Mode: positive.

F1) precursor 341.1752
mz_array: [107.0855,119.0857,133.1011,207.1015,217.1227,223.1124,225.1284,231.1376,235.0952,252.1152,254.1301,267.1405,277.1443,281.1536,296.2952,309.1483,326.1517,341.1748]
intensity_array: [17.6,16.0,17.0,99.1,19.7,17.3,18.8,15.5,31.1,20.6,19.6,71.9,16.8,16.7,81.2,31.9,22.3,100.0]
annotation: ["C8H11+","C9H11+","C10H13+","C12H15O3+ (C9H10O lost)","C14H17O2+ (C7H8O2 lost)","C16H15O+ (C5H10O3 lost)","C16H17O+ (C5H8O3 lost)","C15H19O2+ (C6H6O2 lost)",null,"C17H16O2+•","C17H18O2+•",null,"C16H21O4+ (C5H4 lost)","C19H21O2+ (C2H4O2 lost)",null,"C20H21O3+ (CH4O lost)","C20H22O4+•","C21H25O4+ precursor"]
-> Ion formula C21H25O4+; adduct and structure open. Confidence 0.98. RT 9.8 min.

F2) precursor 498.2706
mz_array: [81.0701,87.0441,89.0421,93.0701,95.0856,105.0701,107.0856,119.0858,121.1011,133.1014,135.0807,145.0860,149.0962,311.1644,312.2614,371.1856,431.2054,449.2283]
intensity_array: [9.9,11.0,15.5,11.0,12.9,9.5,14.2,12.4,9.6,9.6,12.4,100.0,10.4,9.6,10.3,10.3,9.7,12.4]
annotation: ["C6H9+","C4H7O2+",null,"C7H9+","C7H11+","C8H9+","C8H11+","C9H11+","C9H13+","C10H13+","C9H11O+","C7H13O3+","C10H13O+",null,null,"C22H27O5+ (C3H13NO4 lost)",null,null]
-> Likely formula C25H36O9 ([M+NH4]+, ion C25H40NO9+). Confidence 0.97. RT 9.7 min.

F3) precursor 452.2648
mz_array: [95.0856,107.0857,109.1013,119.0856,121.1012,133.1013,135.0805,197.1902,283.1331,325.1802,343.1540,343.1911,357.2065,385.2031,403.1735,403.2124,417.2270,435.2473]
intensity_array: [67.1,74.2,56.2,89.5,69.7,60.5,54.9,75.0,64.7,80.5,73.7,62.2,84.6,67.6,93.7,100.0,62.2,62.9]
annotation: ["C7H11+","C8H11+","C8H13+","C9H11+","C9H13+","C10H13+","C9H11O+","C13H25O+",null,"C21H25O3+ (C3H13NO4 lost)",null,"C21H27O4+ (C3H11NO3 lost)","C22H29O4+ (C2H9NO3 lost)",null,null,"C23H31O6+ (CH7NO lost)","C24H33O6+ (H2O + NH3 lost)",null]
-> Likely formula C24H34O7 ([M+NH4]+, ion C24H38NO7+). Confidence 0.98. RT 9.8 min.

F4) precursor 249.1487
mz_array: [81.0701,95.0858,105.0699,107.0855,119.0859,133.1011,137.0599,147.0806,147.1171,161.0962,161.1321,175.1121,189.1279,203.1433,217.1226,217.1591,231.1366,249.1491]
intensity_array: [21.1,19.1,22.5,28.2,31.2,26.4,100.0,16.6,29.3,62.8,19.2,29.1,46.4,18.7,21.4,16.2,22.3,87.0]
annotation: ["C6H9+ (C9H12O3 lost)","C7H11+ (C8H10O3 lost)","C8H9+ (C7H12O3 lost)","C8H11+ (C7H10O3 lost)","C9H11+ (C6H10O3 lost)","C10H13+ (C5H8O3 lost)","C8H9O2+ (C7H12O lost)","C10H11O+ (C5H10O2 lost)","C11H15+ (C4H6O3 lost)","C11H13O+ (C4H8O2 lost)","C12H17+ (C3H4O3 lost)","C12H15O+ (C3H6O2 lost)","C13H17O+ (C2H4O2 lost)","C14H19O+ (CH2O2 lost)",null,null,null,"C15H21O3+ precursor"]
-> Level 3: related to the [M+H]+ ion of 1,7,7-Trimethyl-1,2,3,3a,5a,6,7,8-Octahydrocyclopenta[c]pentalene-4-Carboxylic Acid, CC1CCC2C(C(=O)O)=CC3CC(C)(C)CC132, with +O -H2 (+13.9793 Da). Formula C15H20O3, [M+H]+. Treat the relationship as a lead only. RT 10.1 min.

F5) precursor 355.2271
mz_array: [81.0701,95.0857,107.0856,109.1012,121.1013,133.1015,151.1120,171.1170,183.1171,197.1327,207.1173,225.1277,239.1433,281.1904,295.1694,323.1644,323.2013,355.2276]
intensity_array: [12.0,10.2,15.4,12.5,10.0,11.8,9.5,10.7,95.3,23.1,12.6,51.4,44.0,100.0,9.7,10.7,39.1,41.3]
annotation: ["C6H9+","C7H11+","C8H11+","C8H13+","C9H13+","C10H13+","C10H15O+","C13H15+ (C10H16O3 lost)","C14H15+ (C9H16O3 lost)","C15H17+ (C8H14O3 lost)","C16H15+ (C7H16O3 lost)","C16H17O+ (C7H14O2 lost)","C17H19O+ (C6H12O2 lost)","C20H25O+ (C3H6O2 lost)","C20H23O2+ (C3H8O lost)",null,"C22H27O2+ (CH4O lost)","C23H31O3+ precursor"]
-> Ion formula C23H31O3+; adduct and structure open. Confidence 1.00. RT 10.6 min.

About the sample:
Source given for the study: Ocean Environmental Samples
Mass spectrometer: Q Exactive
Method: Q Exactive
Dataset: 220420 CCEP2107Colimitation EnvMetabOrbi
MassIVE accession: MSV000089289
